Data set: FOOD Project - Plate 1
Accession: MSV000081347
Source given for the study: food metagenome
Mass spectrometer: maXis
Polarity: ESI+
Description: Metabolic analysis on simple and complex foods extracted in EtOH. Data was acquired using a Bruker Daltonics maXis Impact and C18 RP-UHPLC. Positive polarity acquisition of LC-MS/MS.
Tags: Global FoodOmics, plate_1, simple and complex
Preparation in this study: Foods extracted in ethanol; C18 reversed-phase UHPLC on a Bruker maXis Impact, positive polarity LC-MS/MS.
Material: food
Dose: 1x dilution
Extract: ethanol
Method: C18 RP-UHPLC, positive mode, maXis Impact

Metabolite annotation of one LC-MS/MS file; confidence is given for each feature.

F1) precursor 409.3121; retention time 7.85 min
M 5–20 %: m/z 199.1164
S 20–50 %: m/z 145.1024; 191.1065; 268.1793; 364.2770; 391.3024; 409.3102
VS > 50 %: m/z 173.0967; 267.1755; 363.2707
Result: Ion formula C28H41O2+; adduct and structure open. This ion alone may not settle the call.
Assigned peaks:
m/z 409.3102 C28H41O2+ (precursor)
m/z 391.3024 C28H39O+ (H2O lost)
m/z 363.2707 C26H35O+ (C2H6O lost)
m/z 267.1755 C19H23O+
m/z 191.1065 C12H15O2+
m/z 173.0967 C12H13O+
m/z 145.1024 C11H13+

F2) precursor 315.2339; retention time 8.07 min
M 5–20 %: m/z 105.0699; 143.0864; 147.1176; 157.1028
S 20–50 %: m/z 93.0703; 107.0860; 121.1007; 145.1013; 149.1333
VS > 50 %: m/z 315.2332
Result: Ion formula C21H31O2+; adduct and structure open.
Assigned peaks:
m/z 315.2332 C21H31O2+ (precursor)
m/z 149.1333 C11H17+
m/z 147.1176 C11H15+
m/z 145.1013 C11H13+
m/z 143.0864 C11H11+
m/z 121.1007 C9H13+
m/z 107.0860 C8H11+
m/z 105.0699 C8H9+
m/z 93.0703 C7H9+

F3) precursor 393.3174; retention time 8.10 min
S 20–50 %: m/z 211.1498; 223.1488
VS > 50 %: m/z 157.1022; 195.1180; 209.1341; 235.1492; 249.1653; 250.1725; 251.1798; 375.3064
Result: Best ion formula, uncertain: C28H41O+.
Assigned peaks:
m/z 375.3064 C28H39+ (H2O lost)
m/z 251.1798 C19H23+
m/z 250.1725 C19H22+•
m/z 249.1653 C19H21+
m/z 235.1492 C18H19+
m/z 223.1488 C17H19+
m/z 211.1498 C16H19+
m/z 209.1341 C16H17+
m/z 195.1180 C15H15+
m/z 157.1022 C12H13+

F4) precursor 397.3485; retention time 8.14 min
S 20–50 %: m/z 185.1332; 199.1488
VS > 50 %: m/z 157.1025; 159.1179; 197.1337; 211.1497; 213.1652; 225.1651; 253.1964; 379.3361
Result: Ion formula C28H45O+; adduct and structure open. Likely class: Steroids and steroid derivatives.
Assigned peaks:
m/z 379.3361 C28H43+ (H2O lost)
m/z 253.1964 C19H25+
m/z 225.1651 C17H21+
m/z 213.1652 C16H21+
m/z 211.1497 C16H19+
m/z 199.1488 C15H19+
m/z 197.1337 C15H17+
m/z 185.1332 C14H17+
m/z 159.1179 C12H15+
m/z 157.1025 C12H13+

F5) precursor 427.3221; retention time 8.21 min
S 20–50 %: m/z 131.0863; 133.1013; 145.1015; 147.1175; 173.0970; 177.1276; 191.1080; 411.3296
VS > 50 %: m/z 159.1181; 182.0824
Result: Ion formula C28H43O3+; adduct and structure open.
Assigned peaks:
m/z 191.1080 C12H15O2+
m/z 177.1276 C12H17O+
m/z 173.0970 C12H13O+
m/z 159.1181 C12H15+
m/z 147.1175 C11H15+
m/z 145.1015 C11H13+
m/z 133.1013 C10H13+
m/z 131.0863 C10H11+

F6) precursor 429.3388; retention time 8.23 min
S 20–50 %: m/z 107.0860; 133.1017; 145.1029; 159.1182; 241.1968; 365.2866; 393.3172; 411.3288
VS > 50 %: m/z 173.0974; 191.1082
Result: Likely formula C28H44O3 ([M+H]+, ion C28H45O3+).
Chance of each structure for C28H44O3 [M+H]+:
0.24 Ergosterol peroxide, CC(C)C(C)C=CC(C)C1CCC2C1(C)CCC1C23C=CC2(CC(O)CCC12C)OO3
0.22 3beta,5alpha-dihydroxyergosta-7,22-dien-6-one, CC(C)C(C)C=CC(C)C1CCC2C3=CC(=O)C4(O)CC(O)CCC4(C)C3CCC21C
0.07 Ananstrep C, CC(C)C(C)C=CC(C)C1CCC2C3=C(CCC21C)C1(C)CCC(O)CC12OC2C3O
0.47 none of these
Assigned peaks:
m/z 411.3288 C28H43O2+ (H2O lost)
m/z 393.3172 C28H41O+ (2 H2O lost)
m/z 365.2866 C26H37O+ (C2H8O2 lost)
m/z 241.1968 C18H25+
m/z 191.1082 C12H15O2+
m/z 173.0974 C12H13O+
m/z 159.1182 C12H15+
m/z 133.1017 C10H13+
m/z 107.0860 C8H11+

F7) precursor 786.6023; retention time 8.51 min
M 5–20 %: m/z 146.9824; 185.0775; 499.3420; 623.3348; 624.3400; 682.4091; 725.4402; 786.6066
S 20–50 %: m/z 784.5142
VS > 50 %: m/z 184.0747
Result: Ion formula C44H85NO8P+; adduct and structure open. Likely class: Glycerophospholipids.
Assigned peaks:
m/z 786.6066 C44H85NO8P+ (precursor)
m/z 499.3420 C24H52O8P+
m/z 184.0747 C5H15NO4P+

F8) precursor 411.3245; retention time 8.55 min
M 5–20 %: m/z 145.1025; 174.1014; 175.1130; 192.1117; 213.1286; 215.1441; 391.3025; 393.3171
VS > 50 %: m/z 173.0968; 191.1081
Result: Ion formula C28H43O2+; adduct and structure open. Likely class: Steroids and steroid derivatives.
Assigned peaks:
m/z 393.3171 C28H41O+ (H2O lost)
m/z 215.1441 C15H19O+
m/z 213.1286 C15H17O+
m/z 191.1081 C12H15O2+
m/z 175.1130 C12H15O+
m/z 173.0968 C12H13O+
m/z 145.1025 C11H13+

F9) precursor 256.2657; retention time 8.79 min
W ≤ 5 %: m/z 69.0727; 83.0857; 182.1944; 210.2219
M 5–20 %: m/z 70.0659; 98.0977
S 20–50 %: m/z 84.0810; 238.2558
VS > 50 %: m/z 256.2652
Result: Likely formula C16H33NO ([M+H]+, ion C16H34NO+).
Assigned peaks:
m/z 256.2652 C16H34NO+ (precursor)
m/z 210.2219 C14H28N+ (C2H6O lost)
m/z 98.0977 C6H12N+
m/z 84.0810 C5H10N+
m/z 83.0857 C6H11+
m/z 70.0659 C4H8N+

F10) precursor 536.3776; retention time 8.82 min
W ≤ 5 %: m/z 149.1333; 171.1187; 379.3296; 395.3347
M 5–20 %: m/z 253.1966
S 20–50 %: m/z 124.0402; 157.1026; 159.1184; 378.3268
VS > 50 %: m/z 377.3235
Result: Unassigned.

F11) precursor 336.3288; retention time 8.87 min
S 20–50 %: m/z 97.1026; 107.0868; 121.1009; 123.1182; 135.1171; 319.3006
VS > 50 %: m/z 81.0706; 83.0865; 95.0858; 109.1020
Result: Likely formula C22H41NO ([M+H]+, ion C22H42NO+).
Assigned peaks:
m/z 319.3006 C22H39O+ (NH3 lost)
m/z 135.1171 C10H15+
m/z 121.1009 C9H13+
m/z 109.1020 C8H13+
m/z 107.0868 C8H11+
m/z 95.0858 C7H11+
m/z 83.0865 C6H11+
m/z 81.0706 C6H9+

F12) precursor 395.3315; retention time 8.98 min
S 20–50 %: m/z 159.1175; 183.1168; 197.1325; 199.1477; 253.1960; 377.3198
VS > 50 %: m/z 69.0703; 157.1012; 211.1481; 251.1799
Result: Ion formula C28H43O+; adduct and structure open. Likely class: Steroids and steroid derivatives.
Chance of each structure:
0.16 Cerevisterol, CC(C)C(C)C=CC(C)C1CCC2C3=CC(O)C4(O)CC(O)CCC4(C)C3CCC21C as [M+H-2H2O]+
0.14 ergosta-5,7,22,24(28)-tetraen-3beta-ol, C=C(C=CC(C)C1CCC2C3=CC=C4CC(O)CCC4(C)C3CCC21C)C(C)C as [M+H]+
0.06 2beta,3beta,12alpha-trihydroxyergosta-7,22-diene, CC(C)C(C)C=CC(C)C1CCC2C3=CCC4CC(O)C(O)CC4(C)C3CC(O)C21C as [M+H-2H2O]+
0.64 none of these
Assigned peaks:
m/z 377.3198 C28H41+ (H2O lost)
m/z 253.1960 C19H25+
m/z 251.1799 C19H23+
m/z 211.1481 C16H19+
m/z 199.1477 C15H19+
m/z 197.1325 C15H17+
m/z 183.1168 C14H15+
m/z 159.1175 C12H15+
m/z 157.1012 C12H13+
m/z 69.0703 C5H9+

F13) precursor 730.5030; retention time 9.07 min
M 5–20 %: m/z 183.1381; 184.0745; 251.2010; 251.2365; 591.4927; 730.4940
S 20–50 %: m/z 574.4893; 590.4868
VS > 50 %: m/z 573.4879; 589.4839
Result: Ion formula C39H73NO9P+; adduct and structure open. Likely class: Glycerophospholipids.
Assigned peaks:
m/z 589.4839 C37H65O5+
m/z 573.4879 C37H65O4+
m/z 251.2365 C17H31O+
m/z 251.2010 C16H27O2+
m/z 184.0745 C5H15NO4P+
m/z 183.1381 C11H19O2+

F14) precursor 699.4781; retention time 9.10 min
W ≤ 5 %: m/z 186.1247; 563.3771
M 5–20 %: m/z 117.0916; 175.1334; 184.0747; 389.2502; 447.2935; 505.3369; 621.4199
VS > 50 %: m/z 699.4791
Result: No confident match or formula.

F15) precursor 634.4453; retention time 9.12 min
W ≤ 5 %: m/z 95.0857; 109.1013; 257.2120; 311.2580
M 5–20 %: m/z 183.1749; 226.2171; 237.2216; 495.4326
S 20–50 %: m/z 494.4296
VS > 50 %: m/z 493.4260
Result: Fragments are those of a phosphatidylethanolamine. Mass fits PE 28:1, C33H64NO8P, as [M+H]+. Only the total of carbons and double bonds is known.
Assigned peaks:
m/z 493.4260 C31H57O4+
m/z 237.2216 C16H29O+
m/z 226.2171 C14H28NO+
m/z 183.1749 C12H23O+
m/z 95.0857 C7H11+

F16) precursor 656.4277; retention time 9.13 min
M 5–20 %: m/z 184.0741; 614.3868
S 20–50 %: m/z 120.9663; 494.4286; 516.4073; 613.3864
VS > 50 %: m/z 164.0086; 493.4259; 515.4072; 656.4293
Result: Ion formula C33H64NNaO8P+; adduct and structure open. Likely class: Glycerophospholipids.
Assigned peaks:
m/z 656.4293 C33H64NNaO8P+ (precursor)
m/z 613.3864 C31H59NaO8P+ (C2H5N lost)
m/z 516.4073 C32H54NO4+
m/z 515.4072 C31H56NaO4+
m/z 164.0086 C2H8NNaO4P+

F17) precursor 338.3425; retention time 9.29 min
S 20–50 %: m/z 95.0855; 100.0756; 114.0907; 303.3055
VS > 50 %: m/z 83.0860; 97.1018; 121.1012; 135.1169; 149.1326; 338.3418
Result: Ion formula C22H44NO+; adduct and structure open. Likely class: Fatty Acyls.
Assigned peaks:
m/z 338.3418 C22H44NO+ (precursor)
m/z 303.3055 C22H39+ (H2O + NH3 lost)
m/z 149.1326 C11H17+
m/z 135.1169 C10H15+
m/z 121.1012 C9H13+
m/z 114.0907 C6H12NO+
m/z 100.0756 C5H10NO+
m/z 97.1018 C7H13+
m/z 95.0855 C7H11+
m/z 83.0860 C6H11+

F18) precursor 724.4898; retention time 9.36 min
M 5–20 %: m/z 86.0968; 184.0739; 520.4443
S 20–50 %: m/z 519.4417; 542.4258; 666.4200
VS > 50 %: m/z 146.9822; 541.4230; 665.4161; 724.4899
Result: Likely formula C38H72NO8P ([M+Na]+, ion C38H72NNaO8P+). Likely class: Glycerophospholipids.
Assigned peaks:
m/z 724.4899 C38H72NNaO8P+ (precursor)
m/z 665.4161 C35H63NaO8P+ (C3H9N lost)
m/z 146.9822 C2H5NaO4P+
m/z 86.0968 C5H12N+

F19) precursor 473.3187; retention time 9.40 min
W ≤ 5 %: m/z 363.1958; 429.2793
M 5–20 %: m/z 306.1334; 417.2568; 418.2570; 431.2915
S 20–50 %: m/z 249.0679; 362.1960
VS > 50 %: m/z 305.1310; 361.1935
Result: Likely formula C29H45O3P ([M+H]+, ion C29H46O3P+). Likely class: Benzene and substituted derivatives.
Chance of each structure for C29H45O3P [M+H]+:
0.25 CC(C)(C)c1ccc(OP(C)(=O)Oc2ccc(C(C)(C)C)cc2C(C)(C)C)c(C(C)(C)C)c1
0.14 bis(2,4-ditert-butylphenyl) methyl phosphite, COP(Oc1ccc(C(C)(C)C)cc1C(C)(C)C)Oc1ccc(C(C)(C)C)cc1C(C)(C)C
0.11 Cc1cc(C(C)(C)C)c(OP(O)Oc2ccc(C(C)(C)C)cc2C(C)(C)C)c(C(C)(C)C)c1
0.50 none of these
Assigned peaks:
m/z 417.2568 C25H38O3P+ (C4H8 lost)
m/z 361.1935 C21H30O3P+
m/z 305.1310 C17H22O3P+
m/z 249.0679 C13H14O3P+

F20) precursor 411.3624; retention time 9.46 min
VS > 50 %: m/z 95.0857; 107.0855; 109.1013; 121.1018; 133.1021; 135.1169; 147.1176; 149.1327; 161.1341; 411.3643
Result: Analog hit: 24(S)-hydroxycholesterol | CC(C)C(O)CCC(C)C1CCC2C3CC=C4CC(O)CCC4(C)C3CCC12C | [M+H-H2O]+ | delta +26.0157 | +C2H2. That gives C29H47O+. Probably C2H2 more (two carbons and a double bond); the site is not known. The link is tentative.
Assigned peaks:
m/z 411.3643 C29H47O+ (precursor)
m/z 149.1327 C11H17+
m/z 147.1176 C11H15+
m/z 135.1169 C10H15+
m/z 133.1021 C10H13+
m/z 121.1018 C9H13+
m/z 109.1013 C8H13+
m/z 107.0855 C8H11+
m/z 95.0857 C7H11+

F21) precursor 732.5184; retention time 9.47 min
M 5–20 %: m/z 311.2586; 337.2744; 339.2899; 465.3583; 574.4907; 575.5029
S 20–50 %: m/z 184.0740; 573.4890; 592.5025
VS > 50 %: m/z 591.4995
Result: Ion formula C39H75NO9P+; adduct and structure open. Likely class: Glycerophospholipids.
Assigned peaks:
m/z 591.4995 C37H67O5+
m/z 575.5029 C37H67O4+
m/z 573.4890 C37H65O4+
m/z 465.3583 C28H49O5+
m/z 339.2899 C21H39O3+
m/z 337.2744 C21H37O3+
m/z 311.2586 C19H35O3+
m/z 184.0740 C5H15NO4P+

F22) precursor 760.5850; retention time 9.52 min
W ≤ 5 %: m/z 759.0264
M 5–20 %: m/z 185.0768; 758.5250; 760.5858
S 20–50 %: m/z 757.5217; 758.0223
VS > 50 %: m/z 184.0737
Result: PC 34:1, C42H82NO8P, [M+H]+; phosphatidylcholine by its class-specific fragments.
Assigned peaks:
m/z 760.5858 C42H83NO8P+ (precursor)
m/z 184.0737 C5H15NO4P+

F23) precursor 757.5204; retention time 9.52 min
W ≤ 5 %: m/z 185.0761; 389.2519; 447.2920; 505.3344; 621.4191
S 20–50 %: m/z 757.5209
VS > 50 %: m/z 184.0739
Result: No annotation.

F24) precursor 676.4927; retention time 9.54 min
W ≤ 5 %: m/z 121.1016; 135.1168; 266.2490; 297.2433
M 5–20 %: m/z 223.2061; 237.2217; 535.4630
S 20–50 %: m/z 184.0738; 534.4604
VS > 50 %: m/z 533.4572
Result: Ion formula C36H71NO8P+; adduct and structure open. Likely class: Glycerophospholipids.
Assigned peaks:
m/z 533.4572 C34H61O4+
m/z 266.2490 C17H32NO+
m/z 237.2217 C16H29O+
m/z 223.2061 C15H27O+
m/z 184.0738 C5H15NO4P+

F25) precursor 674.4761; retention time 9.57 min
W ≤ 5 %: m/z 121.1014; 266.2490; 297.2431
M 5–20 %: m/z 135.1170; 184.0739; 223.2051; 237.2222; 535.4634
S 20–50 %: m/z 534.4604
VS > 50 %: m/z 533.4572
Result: Ion formula C36H69NO8P+; adduct and structure open. Likely class: Glycerophospholipids.
Assigned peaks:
m/z 533.4572 C34H61O4+
m/z 266.2490 C17H32NO+
m/z 237.2222 C16H29O+
m/z 223.2051 C15H27O+
m/z 184.0739 C5H15NO4P+
m/z 135.1170 C10H15+
m/z 121.1014 C9H13+

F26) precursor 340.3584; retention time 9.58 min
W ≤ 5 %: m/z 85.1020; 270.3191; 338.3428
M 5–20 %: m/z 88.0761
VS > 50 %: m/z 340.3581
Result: Likely formula C22H45NO ([M+H]+, ion C22H46NO+).
Chance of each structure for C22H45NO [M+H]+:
0.06 N-octadecylbutanamide, CCCCCCCCCCCCCCCCCCNC(=O)CCC
0.04 2-methyl-N-octadecylpropanamide, CCCCCCCCCCCCCCCCCCNC(=O)C(C)C
0.03 4-octadecylmorpholine, CCCCCCCCCCCCCCCCCCN1CCOCC1
0.87 none of these
Assigned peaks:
m/z 340.3581 C22H46NO+ (precursor)
m/z 88.0761 C4H10NO+
m/z 85.1020 C6H13+

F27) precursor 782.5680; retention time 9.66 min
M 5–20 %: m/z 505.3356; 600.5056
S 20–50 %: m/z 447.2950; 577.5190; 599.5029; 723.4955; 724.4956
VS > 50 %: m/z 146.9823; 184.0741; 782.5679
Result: Ion formula C42H82NNaO8P+; adduct and structure open. Likely class: Glycerophospholipids.
Assigned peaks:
m/z 782.5679 C42H82NNaO8P+ (precursor)
m/z 723.4955 C39H73NaO8P+ (C3H9N lost)
m/z 146.9823 C2H5NaO4P+

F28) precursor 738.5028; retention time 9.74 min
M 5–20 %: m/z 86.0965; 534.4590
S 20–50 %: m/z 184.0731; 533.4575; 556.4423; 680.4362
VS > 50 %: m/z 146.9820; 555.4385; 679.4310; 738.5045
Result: Best ion formula, uncertain: C39H74NNaO8P+.
Assigned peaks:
m/z 738.5045 C39H74NNaO8P+ (precursor)
m/z 679.4310 C36H65NaO8P+ (C3H9N lost)
m/z 146.9820 C2H5NaO4P+
m/z 86.0965 C5H12N+

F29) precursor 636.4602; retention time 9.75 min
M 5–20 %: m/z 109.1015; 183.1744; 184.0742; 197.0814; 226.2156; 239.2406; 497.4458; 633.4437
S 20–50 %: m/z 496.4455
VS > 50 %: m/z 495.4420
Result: Ion formula C33H67NO8P+; adduct and structure open. Likely class: Glycerophospholipids.
Assigned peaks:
m/z 495.4420 C31H59O4+
m/z 197.0814 C10H13O4+
m/z 184.0742 C5H15NO4P+
m/z 183.1744 C12H23O+
m/z 109.1015 C8H13+

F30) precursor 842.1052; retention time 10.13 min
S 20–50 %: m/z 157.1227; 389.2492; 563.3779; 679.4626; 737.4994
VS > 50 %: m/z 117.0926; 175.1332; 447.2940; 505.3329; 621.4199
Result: No confident match or formula.

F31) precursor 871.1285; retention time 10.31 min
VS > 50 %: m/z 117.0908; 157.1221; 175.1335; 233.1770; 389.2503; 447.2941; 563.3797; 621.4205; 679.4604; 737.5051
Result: Unknown.

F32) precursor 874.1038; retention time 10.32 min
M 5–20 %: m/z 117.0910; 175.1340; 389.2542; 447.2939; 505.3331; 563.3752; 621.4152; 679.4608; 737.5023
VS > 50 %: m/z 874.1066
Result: No annotation.

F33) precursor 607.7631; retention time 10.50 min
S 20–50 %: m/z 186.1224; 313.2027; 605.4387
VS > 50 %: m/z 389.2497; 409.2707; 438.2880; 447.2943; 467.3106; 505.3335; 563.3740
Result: No confident match or formula.

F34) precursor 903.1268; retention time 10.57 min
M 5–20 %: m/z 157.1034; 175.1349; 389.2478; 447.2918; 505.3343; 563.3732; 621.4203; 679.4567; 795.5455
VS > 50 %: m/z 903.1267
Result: Not annotated.

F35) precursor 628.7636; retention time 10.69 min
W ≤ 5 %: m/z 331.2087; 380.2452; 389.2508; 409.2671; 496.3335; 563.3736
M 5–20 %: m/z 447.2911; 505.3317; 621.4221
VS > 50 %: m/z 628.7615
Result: Unassigned.

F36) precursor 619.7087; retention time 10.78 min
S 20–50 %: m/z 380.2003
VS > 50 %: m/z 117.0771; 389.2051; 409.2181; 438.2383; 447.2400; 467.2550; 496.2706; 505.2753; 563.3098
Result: Not annotated.

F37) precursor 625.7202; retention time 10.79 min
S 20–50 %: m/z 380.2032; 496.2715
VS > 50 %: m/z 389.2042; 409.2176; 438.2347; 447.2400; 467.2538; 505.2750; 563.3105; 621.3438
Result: No annotation.

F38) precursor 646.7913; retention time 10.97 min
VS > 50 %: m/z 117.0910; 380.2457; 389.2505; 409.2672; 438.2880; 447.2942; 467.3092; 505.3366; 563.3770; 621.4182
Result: Unknown.

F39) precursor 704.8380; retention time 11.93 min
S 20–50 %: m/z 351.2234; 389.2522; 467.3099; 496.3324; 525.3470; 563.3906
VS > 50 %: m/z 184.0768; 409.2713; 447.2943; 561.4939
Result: Unknown.

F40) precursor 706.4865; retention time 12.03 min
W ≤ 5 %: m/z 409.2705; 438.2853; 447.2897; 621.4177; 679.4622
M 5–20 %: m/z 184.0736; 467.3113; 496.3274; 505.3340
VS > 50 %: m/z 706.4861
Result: ether phosphatidylcholine; PC O-32:7; C40H68NO7P; [M+H]+. Sum composition; the individual chains are not resolved.
Assigned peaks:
m/z 706.4861 C40H69NO7P+ (precursor)
m/z 679.4622 C38H66NO7P+•
m/z 621.4177 C35H60NO6P+•
m/z 505.3340 C29H48NO4P+•
m/z 447.2897 C23H44O6P+
m/z 409.2705 C20H42O6P+
m/z 184.0736 C5H15NO4P+

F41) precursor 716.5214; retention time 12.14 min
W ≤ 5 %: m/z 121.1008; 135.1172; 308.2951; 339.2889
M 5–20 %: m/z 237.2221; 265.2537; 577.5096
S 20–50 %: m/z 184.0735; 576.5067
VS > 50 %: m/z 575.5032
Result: Ion formula C39H75NO8P+; adduct and structure open. Likely class: Glycerophospholipids.
Assigned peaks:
m/z 575.5032 C37H67O4+
m/z 308.2951 C20H38NO+
m/z 265.2537 C18H33O+
m/z 237.2221 C16H29O+
m/z 184.0735 C5H15NO4P+
